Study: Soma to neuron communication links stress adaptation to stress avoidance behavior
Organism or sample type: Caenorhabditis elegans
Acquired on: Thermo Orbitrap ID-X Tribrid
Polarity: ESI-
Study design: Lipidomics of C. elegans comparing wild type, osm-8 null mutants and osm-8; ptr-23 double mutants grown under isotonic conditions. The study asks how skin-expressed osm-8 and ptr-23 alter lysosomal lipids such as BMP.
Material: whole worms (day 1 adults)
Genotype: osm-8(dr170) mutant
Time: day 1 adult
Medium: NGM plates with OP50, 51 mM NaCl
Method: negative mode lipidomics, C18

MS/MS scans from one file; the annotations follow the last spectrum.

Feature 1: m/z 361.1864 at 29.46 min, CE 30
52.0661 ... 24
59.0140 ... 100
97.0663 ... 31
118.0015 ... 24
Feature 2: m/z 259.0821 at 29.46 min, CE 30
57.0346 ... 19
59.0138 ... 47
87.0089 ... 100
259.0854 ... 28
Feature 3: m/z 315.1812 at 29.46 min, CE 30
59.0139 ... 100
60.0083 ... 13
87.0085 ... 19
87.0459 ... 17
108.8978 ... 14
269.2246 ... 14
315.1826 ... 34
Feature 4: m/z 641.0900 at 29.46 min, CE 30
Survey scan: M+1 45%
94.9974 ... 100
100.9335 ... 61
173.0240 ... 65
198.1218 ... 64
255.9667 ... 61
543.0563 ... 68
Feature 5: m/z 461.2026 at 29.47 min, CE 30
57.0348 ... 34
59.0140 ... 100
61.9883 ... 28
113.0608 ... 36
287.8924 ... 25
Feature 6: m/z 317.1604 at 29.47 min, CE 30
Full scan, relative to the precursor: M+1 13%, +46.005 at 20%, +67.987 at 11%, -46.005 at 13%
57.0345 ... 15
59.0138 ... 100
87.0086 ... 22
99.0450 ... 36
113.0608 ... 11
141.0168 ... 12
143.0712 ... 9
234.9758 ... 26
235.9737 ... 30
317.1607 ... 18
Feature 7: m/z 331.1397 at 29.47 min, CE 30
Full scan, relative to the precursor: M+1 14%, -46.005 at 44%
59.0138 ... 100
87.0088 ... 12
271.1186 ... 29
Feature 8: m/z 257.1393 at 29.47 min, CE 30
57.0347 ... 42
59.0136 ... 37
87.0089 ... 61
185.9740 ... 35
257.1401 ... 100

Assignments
1 (361.1864): Ion formula C17H29O8-; adduct and structure open. Confidence 0.96.
Fragment ions: m/z 97.0663 C6H9O-; m/z 59.0140 C2H3O2-
2 (259.0821): Ion formula C11H15O7-; adduct and structure open.
Fragment ions: m/z 87.0089 C3H3O3-; m/z 59.0138 C2H3O2-; m/z 57.0346 C3H5O-
3 (315.1812): Ion formula C16H27O6-; adduct and structure open. Confidence 0.99.
Fragment ions: m/z 315.1826 C16H27O6- precursor; m/z 87.0459 C4H7O2-; m/z 87.0085 C3H3O3-; m/z 59.0139 C2H3O2-
4 (641.0900): Unassigned.
5 (461.2026): Ion formula C21H33O11-; adduct and structure open.
Fragment ions: m/z 113.0608 C6H9O2-; m/z 59.0140 C2H3O2-; m/z 57.0348 C3H5O-
6 (317.1604): Best ion formula, uncertain: C15H25O7-. Confidence 0.84.
Fragment ions: m/z 317.1607 C15H25O7- precursor; m/z 143.0712 C7H11O3-; m/z 113.0608 C6H9O2-; m/z 99.0450 C5H7O2-; m/z 87.0086 C3H3O3-; m/z 59.0138 C2H3O2-; m/z 57.0345 C3H5O-
7 (331.1397): Ion formula C15H23O8-; adduct and structure open. Confidence 0.99.
Fragment ions: m/z 271.1186 C13H19O6-; m/z 87.0088 C3H3O3-; m/z 59.0138 C2H3O2-
8 (257.1393): Ion formula C13H21O5-; adduct and structure open.
Fragment ions: m/z 257.1401 C13H21O5- precursor; m/z 87.0089 C3H3O3-; m/z 59.0136 C2H3O2-; m/z 57.0347 C3H5O-
Structure candidates for C13H22O5 [M-H]-, most likely first: 2-(2,3-dihydroxypropanoyl)-3,7-dimethyloct-6-enoic acid, CC(C)=CCCC(C)C(C(=O)O)C(=O)C(O)CO 0.09; Phomolide H, CCCC1CC(O)C(O)C=CC(OC)CC(=O)O1 0.08; CC1(C)CC2C(OC(C3COC(C)(C)O3)C2O)O1 0.05; not listed 0.78
